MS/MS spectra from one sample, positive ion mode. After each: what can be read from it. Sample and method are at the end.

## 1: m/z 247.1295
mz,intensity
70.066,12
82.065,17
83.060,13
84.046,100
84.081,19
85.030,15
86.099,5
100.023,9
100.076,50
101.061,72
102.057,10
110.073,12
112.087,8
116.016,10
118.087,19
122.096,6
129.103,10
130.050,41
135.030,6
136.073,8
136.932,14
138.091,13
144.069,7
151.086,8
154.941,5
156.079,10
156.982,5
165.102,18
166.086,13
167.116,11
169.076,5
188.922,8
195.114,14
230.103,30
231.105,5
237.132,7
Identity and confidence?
Ion C10H19N2O5+, likely [M+H]+ of C10H18N2O5; structure open. Likely class: Carboxylic acids and derivatives. Retention 0.5 min.
Candidates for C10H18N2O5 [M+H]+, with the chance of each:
- 0.23 2-(5-aminopentanoylamino)pentanedioic acid, NCCCCC(=O)NC(CCC(=O)O)C(=O)O
- 0.07 gamma-glutamylvaline, CC(C)C(NC(=O)CCC(N)C(=O)O)C(=O)O
- 0.70 other
Assigned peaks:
- 70.066 C4H8N+
- 82.065 C5H8N+
- 83.060 C4H7N2+
- 84.046 C4H6NO+
- 84.081 C5H10N+
- 85.030 C4H5O2+
- 100.076 C5H10NO+
- 101.061 C5H9O2+
- 118.087 C5H12NO2+
- 122.096 C8H12N+
- 129.103 C6H13N2O+
- 130.050 C5H8NO3+
- 135.030 C4H7O5+
- 138.091 C8H12NO+
- 165.102 C9H13N2O+
- 166.086 C9H12NO2+
- 230.103 C10H16NO5+

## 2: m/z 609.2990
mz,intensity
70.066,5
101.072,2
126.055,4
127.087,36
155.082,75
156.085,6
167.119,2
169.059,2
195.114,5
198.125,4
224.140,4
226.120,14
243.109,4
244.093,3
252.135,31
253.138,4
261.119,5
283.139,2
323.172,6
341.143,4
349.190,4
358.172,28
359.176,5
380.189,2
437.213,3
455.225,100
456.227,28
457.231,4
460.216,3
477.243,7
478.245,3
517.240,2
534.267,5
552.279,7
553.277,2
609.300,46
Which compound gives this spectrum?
Ion C26H41N8O9+, likely [M+H]+ of C26H40N8O9; structure open. Likely class: Polypeptides. Retention 0.6 min.
Candidates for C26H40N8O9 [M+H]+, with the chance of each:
- 0.20 NCC(=O)N1CCCC1C(=O)N1CCCC1C(=O)N1CCCC1C(=O)NC(CCC(N)=O)C(=O)NCC(=O)NCC(=O)O (in silico)
- 0.80 other
Assigned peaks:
- 70.066 C4H8N+
- 126.055 C6H8NO2+
- 127.087 C6H11N2O+
- 155.082 C7H11N2O2+
- 195.114 C10H15N2O2+
- 226.120 C10H16N3O3+
- 252.135 C12H18N3O3+
- 477.243 C17H33N8O8+
- 534.267 C24H36N7O7+
- 552.279 C24H38N7O8+
- 609.300 C26H41N8O9+ (precursor)

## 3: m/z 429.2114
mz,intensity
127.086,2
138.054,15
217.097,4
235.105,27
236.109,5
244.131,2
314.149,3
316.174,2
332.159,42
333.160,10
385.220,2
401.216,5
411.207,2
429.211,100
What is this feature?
Ion C20H30N4NaO5+, likely [M+Na]+ of C20H30N4O5; structure open. Retention 1.2 min.
Candidates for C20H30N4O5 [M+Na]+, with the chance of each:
- 0.20 O=C(O)C1CCCN1C(=O)C1CCCN1C(=O)C1CCCN1C(=O)C1CCCN1 (in silico)
- 0.10 O=C(OC(=O)C1CCCN1C(=O)C1CCCN1)C1CCCN1C(=O)C1CCCN1
- 0.70 other
Assigned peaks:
- 127.086 C6H11N2O+
- 138.054 C5H9NNaO2+
- 217.097 C10H14N2NaO2+
- 314.149 C15H21N3NaO3+
- 332.159 C15H23N3NaO4+
- 401.216 C19H30N4NaO4+
- 429.211 C20H30N4NaO5+ (precursor)

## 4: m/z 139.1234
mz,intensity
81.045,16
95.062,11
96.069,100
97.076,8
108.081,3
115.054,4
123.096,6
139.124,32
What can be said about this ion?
Ion C8H15N2+, likely [M+H]+ of C8H14N2; structure open. Retention 1.4 min.
Candidates, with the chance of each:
- 0.18 C4mim, CCCCn1cc[n+](C)c1 as [M]+
- 0.04 1-methyl-5-(2-methylpropyl)imidazole, CC(C)Cc1cncn1C as [M+H]+
- 0.78 other
Assigned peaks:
- 81.045 C4H5N2+
- 95.062 C5H7N2+
- 97.076 C5H9N2+
- 139.124 C8H15N2+ (precursor)

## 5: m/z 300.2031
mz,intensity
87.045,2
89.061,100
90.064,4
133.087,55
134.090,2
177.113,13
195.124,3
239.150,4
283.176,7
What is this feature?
Tentative: Hexaethylene glycol (C12H26O7, [M+NH4]+), OCCOCCOCCOCCOCCOCCO, or a close isomer. Class: Organic oxygen compounds / Organooxygen compounds. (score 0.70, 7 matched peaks). Retention 2.7 min.
Assigned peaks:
- 87.045 C4H7O2+
- 89.061 C4H9O2+
- 133.087 C6H13O3+
- 283.176 C12H27O7+

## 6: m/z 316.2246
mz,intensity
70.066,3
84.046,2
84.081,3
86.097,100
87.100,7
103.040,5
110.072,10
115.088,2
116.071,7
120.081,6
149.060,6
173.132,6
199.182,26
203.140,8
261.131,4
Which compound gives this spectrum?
Ion C15H30N3O4+, likely [M+H]+ of C15H29N3O4; structure open. Retention 2.7 min.
Candidates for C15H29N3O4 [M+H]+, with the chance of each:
- 0.06 Leu-Leu-Ala, CC(C)CC(N)C(=O)NC(CC(C)C)C(=O)NC(C)C(=O)O
- 0.05 Leu-Ala-Leu, CC(C)CC(N)C(=O)NC(C)C(=O)NC(CC(C)C)C(=O)O
- 0.04 Leu-Ile-Ala, CCC(C)C(NC(=O)C(N)CC(C)C)C(=O)NC(C)C(=O)O
- 0.85 other
Assigned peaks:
- 86.097 C5H12N+
- 103.040 C4H7O3+
- 110.072 C5H8N3+
- 116.071 C5H10NO2+
- 120.081 C8H10N+
- 149.060 C9H9O2+
- 173.132 C13H17+
- 199.182 C11H23N2O+
- 203.140 C9H19N2O3+

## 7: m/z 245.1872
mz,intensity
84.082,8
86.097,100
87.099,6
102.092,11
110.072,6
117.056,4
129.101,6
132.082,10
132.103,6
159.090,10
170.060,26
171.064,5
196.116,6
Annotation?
Ion C12H25N2O3+, likely [M+H]+ of C12H24N2O3; structure open. Likely class: Carboxylic acids and derivatives. Retention 2.8 min.
Candidates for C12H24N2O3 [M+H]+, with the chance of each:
- 0.09 Leucylleucine, CC(C)CC(N)C(=O)NC(CC(C)C)C(=O)O
- 0.06 H-Leu-Ile-OH, CCC(C)C(NC(=O)C(N)CC(C)C)C(=O)O
- 0.05 H-Ile-Leu-OH, CCC(C)C(N)C(=O)NC(CC(C)C)C(=O)O
- 0.80 other
Assigned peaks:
- 84.082 C5H10N+
- 86.097 C5H12N+
- 102.092 C5H12NO+
- 117.056 C5H9O3+
- 132.082 C9H10N+
- 132.103 C6H14NO2+

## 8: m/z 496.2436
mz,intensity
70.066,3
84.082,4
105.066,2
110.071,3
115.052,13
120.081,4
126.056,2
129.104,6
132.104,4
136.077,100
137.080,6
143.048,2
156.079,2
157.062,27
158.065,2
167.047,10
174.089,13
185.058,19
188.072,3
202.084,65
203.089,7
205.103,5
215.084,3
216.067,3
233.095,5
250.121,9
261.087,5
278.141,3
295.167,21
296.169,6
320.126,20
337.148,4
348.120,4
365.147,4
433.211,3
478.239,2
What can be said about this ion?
Ion C22H34N5O8+, likely [M+H]+ of C22H33N5O8; structure open. Likely class: Polypeptides. Retention 3.0 min.
Candidates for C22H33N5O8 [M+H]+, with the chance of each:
- 0.07 CCC(C)C(NC(=O)C(Cc1ccc(O)cc1)NC(=O)C(CC(N)=O)NC(=O)C(N)CO)C(=O)O (in silico)
- 0.06 CC(C)CC(NC(=O)C(Cc1ccc(O)cc1)NC(=O)C(CC(N)=O)NC(=O)C(N)CO)C(=O)O (in silico)
- 0.87 other
Assigned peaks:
- 84.082 C5H10N+
- 115.052 C4H7N2O2+
- 120.081 C8H10N+
- 129.104 C6H13N2O+
- 132.104 C6H14NO2+
- 136.077 C8H10NO+
- 157.062 C6H9N2O3+
- 167.047 C7H7N2O3+
- 174.089 C6H12N3O3+
- 185.058 C7H9N2O4+
- 202.084 C7H12N3O4+
- 205.103 C16H13+
- 261.087 C13H13N2O4+
- 295.167 C15H23N2O4+
- 320.126 C15H18N3O5+

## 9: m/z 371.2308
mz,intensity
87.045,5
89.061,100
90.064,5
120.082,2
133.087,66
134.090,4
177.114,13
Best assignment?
[M+H]+ of C16H34O9: Octaethylene glycol, OCCOCCOCCOCCOCCOCCOCCOCCO. Likely class: Organooxygen compounds. Retention 3.1 min.
Candidates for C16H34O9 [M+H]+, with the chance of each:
- 0.92 Octaethylene glycol, OCCOCCOCCOCCOCCOCCOCCOCCO
- 0.08 other
Assigned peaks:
- 87.045 C4H7O2+
- 89.061 C4H9O2+ (piece *CCOCCO)
- 133.087 C6H13O3+ (piece *CCOCCOCCO)
- 177.114 C8H17O4+ (piece *CCOCCOCCOCCO)

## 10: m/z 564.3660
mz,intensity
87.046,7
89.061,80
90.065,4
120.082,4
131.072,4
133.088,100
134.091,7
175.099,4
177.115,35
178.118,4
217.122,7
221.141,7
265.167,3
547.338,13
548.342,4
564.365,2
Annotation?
The ion is C24H54NO13+. Likely class: Organooxygen compounds. Retention 3.5 min.
Assigned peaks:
- 87.046 C4H7O2+
- 89.061 C4H9O2+
- 131.072 C6H11O3+
- 133.088 C6H13O3+
- 217.122 C14H17O2+
- 221.141 C10H21O5+
- 547.338 C24H51O13+
- 564.365 C24H54NO13+ (precursor)

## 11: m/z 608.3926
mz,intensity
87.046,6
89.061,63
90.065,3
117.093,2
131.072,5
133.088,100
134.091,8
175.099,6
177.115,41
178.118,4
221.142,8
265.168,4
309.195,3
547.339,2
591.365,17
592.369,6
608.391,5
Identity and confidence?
The ion is C26H58NO14+. Likely class: Organooxygen compounds. Retention 3.6 min.
Assigned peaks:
- 87.046 C4H7O2+
- 89.061 C4H9O2+
- 131.072 C6H11O3+
- 133.088 C6H13O3+
- 175.099 C8H15O4+
- 265.168 C12H25O6+
- 591.365 C26H55O14+
- 608.391 C26H58NO14+ (precursor)

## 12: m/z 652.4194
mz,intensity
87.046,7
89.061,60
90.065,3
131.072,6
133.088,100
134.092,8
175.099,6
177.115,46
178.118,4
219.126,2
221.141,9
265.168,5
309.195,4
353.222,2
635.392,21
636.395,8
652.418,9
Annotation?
The ion is C28H62NO15+. Likely class: Organooxygen compounds. Retention 3.7 min.
Assigned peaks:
- 89.061 C4H9O2+
- 133.088 C6H13O3+
- 175.099 C8H15O4+
- 221.141 C10H21O5+
- 635.392 C28H59O15+
- 652.418 C28H62NO15+ (precursor)

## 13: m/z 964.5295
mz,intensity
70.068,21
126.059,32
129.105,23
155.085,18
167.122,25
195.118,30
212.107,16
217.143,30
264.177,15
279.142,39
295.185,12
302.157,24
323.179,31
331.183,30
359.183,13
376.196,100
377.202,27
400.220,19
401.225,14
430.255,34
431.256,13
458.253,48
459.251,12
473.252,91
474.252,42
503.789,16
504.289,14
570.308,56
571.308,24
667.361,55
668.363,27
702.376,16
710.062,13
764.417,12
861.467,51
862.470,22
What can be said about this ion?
Unknown. Retention 4.3 min.

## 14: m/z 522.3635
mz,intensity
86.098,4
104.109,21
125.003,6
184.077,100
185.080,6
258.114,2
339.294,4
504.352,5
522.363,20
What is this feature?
The ion is C26H53NO7P+. Likely class: Glycerophospholipids. Retention 6.8 min.
Assigned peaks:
- 184.077 C12H10NO+
- 504.352 C26H51NO6P+
- 522.363 C26H53NO7P+ (precursor)

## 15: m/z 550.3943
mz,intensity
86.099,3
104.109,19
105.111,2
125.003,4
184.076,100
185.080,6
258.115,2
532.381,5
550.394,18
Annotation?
Lipid LPC 20:1 (C28H56NO7P, [M+H]+); chains and positions are not fixed. Retention 7.4 min.
Assigned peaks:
- 184.076 C12H10NO+
- 532.381 C28H55NO6P+
- 550.394 C28H57NO7P+ (precursor)

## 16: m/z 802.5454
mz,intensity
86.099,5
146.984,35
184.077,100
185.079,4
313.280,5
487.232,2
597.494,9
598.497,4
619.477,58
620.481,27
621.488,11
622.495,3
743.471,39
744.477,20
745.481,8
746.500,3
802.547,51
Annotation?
The ion is C44H78NNaO8P+. Likely class: Glycerophospholipids. Retention 8.2 min.
Assigned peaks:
- 184.077 C12H10NO+
- 743.471 C41H69NaO8P+
- 802.547 C44H78NNaO8P+ (precursor)

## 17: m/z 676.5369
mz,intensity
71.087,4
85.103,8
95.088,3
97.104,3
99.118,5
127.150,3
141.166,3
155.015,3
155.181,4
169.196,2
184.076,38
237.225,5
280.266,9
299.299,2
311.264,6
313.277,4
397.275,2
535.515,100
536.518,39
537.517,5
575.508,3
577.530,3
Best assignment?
The ion is C37H75NO7P+. Likely class: Glycerophospholipids. Retention 8.3 min.
Assigned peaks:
- 85.103 C6H13+
- 99.118 C7H15+
- 155.181 C11H23+
- 280.266 C18H34NO+
- 313.277 C19H37O3+
- 535.515 C35H67O3+

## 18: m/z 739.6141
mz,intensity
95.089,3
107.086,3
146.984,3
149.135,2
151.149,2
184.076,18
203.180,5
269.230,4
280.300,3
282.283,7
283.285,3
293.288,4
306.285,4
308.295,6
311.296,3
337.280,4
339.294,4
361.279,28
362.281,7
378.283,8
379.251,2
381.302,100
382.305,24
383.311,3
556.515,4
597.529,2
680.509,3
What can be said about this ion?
The ion is C42H84NaO8+. Retention 8.6 min.
Assigned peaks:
- 203.180 C15H23+
- 293.288 C20H37O+
- 361.279 C23H37O3+

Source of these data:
Source: Homo sapiens
MS platform: maXis
This injection: material: saliva; extract: methanol; treatment: after tooth brushing; time: time point 2
Title: SEED - Saliva Metabolomics
Accession: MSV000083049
